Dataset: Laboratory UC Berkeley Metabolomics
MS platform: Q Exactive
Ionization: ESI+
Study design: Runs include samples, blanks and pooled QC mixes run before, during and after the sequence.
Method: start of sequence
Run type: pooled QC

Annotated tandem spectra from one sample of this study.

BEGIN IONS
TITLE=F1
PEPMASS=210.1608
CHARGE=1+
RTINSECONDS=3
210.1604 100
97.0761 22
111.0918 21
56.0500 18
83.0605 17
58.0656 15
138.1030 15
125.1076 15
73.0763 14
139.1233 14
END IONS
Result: The ion is C11H20N3O+. Confidence 0.97.

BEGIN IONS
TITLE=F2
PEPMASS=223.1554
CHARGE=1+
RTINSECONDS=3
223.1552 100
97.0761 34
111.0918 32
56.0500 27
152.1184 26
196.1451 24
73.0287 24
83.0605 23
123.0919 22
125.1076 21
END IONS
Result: Formula only (level 4): ion C11H19N4O+; adduct uncertain.

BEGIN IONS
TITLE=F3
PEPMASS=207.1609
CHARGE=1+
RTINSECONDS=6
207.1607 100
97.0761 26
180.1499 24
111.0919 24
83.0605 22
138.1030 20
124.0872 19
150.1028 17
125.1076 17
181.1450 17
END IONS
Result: The ion is C11H19N4+. Another ion of the same compound would help confirm this. Confidence 0.91.

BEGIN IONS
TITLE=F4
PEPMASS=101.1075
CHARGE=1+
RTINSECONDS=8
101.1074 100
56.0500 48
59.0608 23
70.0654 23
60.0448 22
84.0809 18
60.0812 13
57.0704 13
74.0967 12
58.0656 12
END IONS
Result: The ion is C5H13N2+. Confidence 1.00.

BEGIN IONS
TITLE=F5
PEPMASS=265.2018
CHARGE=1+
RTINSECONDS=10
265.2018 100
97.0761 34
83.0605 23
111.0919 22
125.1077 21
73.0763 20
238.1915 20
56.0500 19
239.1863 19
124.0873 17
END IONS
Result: Formula only (level 4): ion C14H25N4O+; adduct uncertain.

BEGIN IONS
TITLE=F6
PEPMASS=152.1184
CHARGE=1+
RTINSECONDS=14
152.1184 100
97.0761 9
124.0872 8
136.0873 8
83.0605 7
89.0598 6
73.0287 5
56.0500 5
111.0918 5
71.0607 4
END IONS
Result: The ion is C8H14N3+. Confidence 0.99.

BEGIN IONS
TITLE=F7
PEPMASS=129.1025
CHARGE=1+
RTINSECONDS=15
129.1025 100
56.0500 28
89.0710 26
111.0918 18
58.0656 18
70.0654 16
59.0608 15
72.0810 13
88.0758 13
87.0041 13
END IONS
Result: The ion is C6H13N2O+. Confidence 0.99.

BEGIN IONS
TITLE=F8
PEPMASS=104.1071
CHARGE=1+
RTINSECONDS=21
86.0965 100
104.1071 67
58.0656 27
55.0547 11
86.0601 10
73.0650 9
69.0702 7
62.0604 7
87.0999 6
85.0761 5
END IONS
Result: The ion is C5H14NO+. Confidence 1.00.
